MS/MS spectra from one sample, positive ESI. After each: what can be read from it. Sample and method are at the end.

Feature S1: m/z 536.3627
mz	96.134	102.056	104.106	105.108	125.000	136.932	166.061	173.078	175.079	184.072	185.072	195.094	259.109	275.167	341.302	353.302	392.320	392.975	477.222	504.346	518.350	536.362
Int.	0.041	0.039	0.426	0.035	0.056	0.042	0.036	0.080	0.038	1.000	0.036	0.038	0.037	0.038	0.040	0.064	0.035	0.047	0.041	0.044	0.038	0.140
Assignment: No annotation. Retention 6.7 min.

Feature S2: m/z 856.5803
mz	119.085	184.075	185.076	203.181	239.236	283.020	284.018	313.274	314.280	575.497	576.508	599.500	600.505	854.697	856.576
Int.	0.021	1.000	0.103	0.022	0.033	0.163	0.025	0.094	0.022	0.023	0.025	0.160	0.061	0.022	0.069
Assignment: Ion C50H83NO8P+, likely [M+H]+ of C50H82NO8P; structure open. Class: Glycerophospholipids. Retention 11.7 min.
Annotated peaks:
- m/z 313.274 C19H37O3+

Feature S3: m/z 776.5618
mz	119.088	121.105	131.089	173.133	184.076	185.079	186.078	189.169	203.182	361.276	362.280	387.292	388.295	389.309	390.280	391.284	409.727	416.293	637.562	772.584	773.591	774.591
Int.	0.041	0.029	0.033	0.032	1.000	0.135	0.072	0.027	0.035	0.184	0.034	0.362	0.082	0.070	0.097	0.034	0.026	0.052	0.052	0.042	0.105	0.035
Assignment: The ion is C45H79NO7P+. Retention 12.8 min.
Annotated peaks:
- m/z 637.562 C43H73O3+
- m/z 387.292 C25H39O3+
- m/z 361.276 C23H37O3+

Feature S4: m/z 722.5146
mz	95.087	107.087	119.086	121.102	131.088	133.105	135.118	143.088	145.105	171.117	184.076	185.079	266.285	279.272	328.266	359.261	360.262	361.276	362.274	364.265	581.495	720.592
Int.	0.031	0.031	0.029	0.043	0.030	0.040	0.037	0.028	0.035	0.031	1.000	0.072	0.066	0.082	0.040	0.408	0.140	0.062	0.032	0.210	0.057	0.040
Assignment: The ion is C41H73NO7P+. Class: Glycerophospholipids. Retention 11.9 min.
Annotated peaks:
- m/z 581.495 C39H65O3+
- m/z 361.276 C23H37O3+
- m/z 359.261 C23H35O3+
- m/z 266.285 C18H36N+
- m/z 184.076 C12H10NO+
- m/z 121.102 C9H13+

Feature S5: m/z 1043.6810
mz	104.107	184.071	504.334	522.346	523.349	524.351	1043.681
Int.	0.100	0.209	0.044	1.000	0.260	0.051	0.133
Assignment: Unknown. Retention 6.2 min.

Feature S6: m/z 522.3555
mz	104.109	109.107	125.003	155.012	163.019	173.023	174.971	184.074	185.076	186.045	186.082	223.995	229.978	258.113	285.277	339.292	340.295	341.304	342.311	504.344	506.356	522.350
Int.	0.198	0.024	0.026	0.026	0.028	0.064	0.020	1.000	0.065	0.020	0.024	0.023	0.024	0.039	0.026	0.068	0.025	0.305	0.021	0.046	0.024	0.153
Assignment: Level 3: C26H52NO7P | [M+H]+ | LPC 18:1 or isomer. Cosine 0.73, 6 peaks. Retention 6.4 min.
Annotated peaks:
- m/z 504.344 C26H51NO6P+ (H2O lost)
- m/z 339.292 C21H39O3+
- m/z 184.074 C5H15NO4P+

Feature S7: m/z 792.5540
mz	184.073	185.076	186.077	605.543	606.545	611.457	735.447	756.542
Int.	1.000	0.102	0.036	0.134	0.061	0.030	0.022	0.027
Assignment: Formula only (level 4): ion C45H79NO8P+; adduct uncertain. Retention 10.2 min.
Annotated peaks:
- m/z 184.073 C5H15NO4P+

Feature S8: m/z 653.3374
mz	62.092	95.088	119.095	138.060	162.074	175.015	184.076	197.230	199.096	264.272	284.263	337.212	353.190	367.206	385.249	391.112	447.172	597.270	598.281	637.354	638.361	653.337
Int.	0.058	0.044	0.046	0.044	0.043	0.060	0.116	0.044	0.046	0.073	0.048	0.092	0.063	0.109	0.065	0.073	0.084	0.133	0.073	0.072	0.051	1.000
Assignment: Formula only (level 4): C36H41FN8O3, [M+H]+. Retention 10.4 min.
Annotated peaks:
- m/z 653.337 precursor
- m/z 597.270 C32H34FN8O3+ (C4H8 lost)

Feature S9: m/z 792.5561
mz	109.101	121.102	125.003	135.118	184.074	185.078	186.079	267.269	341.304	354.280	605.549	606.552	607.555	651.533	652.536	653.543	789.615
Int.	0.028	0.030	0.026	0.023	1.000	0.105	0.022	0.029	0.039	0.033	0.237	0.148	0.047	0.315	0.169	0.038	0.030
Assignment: The ion is C45H79NO8P+. Class: Glycerophospholipids. Retention 12.7 min.
Annotated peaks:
- m/z 184.074 C5H15NO4P+

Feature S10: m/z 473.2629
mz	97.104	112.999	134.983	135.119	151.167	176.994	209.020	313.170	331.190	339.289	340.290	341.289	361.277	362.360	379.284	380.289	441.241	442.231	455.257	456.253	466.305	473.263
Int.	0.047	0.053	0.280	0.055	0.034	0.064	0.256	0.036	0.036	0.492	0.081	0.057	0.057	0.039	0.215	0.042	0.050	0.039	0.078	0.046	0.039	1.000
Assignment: Ion C22H43NaO7P+, likely [M+Na]+ of C22H43O7P; structure open. Class: Glycerophospholipids. Retention 6.9 min.
Possible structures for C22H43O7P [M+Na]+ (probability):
- CCCCCCCCC=CCCCCCCCC(=O)OCC(O)COP(=O)(O)OC, p=0.30
- CCCCCCCCC=CCCCCCCCC(=O)OC(CO)COP(=O)(O)OC, p=0.11
- other, p=0.59
Annotated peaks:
- m/z 473.263 precursor
- m/z 455.257 C22H41NaO6P+ (H2O lost)
- m/z 441.241 C21H39NaO6P+ (CH4O lost)
- m/z 379.284 C21H40NaO4+ (CH3O3P lost)
- m/z 209.020 C4H11NaO6P+
- m/z 134.983 CH5NaO4P+

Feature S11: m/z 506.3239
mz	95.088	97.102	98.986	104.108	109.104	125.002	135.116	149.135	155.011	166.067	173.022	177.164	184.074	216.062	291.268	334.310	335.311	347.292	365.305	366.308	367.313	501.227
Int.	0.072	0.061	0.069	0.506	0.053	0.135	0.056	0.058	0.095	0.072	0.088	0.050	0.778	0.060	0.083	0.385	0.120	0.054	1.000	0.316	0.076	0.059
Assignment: The ion is C25H49NO7P+. Class: Glycerophospholipids. Retention 6.4 min.
Annotated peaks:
- m/z 365.305 C23H41O3+
- m/z 334.310 C22H40NO+
- m/z 291.268 C20H35O+
- m/z 216.062 C5H15NO6P+
- m/z 184.074 C5H15NO4P+
- m/z 177.164 C13H21+
- m/z 166.067 C12H8N+
- m/z 155.011 C3H8O5P+
- m/z 125.002 C2H6O4P+
- m/z 104.108 C5H14NO+
- m/z 98.986 H4O4P+
- m/z 97.102 C7H13+

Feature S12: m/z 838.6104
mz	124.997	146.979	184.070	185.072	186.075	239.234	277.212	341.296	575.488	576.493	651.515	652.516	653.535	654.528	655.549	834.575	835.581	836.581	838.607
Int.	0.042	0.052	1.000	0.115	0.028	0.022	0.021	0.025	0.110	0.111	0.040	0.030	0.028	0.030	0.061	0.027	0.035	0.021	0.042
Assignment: Not annotated. Retention 11.9 min.

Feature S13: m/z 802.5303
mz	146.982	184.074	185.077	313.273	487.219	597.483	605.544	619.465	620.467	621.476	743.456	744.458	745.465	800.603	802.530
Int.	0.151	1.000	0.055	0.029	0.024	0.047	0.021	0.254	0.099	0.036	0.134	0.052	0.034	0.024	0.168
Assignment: The ion is C44H78NNaO8P+. Class: Glycerophospholipids. Retention 11.6 min.
Annotated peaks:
- m/z 802.530 precursor
- m/z 146.982 C2H5NaO4P+

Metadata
Organism: Homo sapiens
Acquired on: maXis
Preparation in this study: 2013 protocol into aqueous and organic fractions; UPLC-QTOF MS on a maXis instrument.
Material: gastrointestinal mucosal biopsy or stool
Method: organic extract, maXis
Study: Human dataset
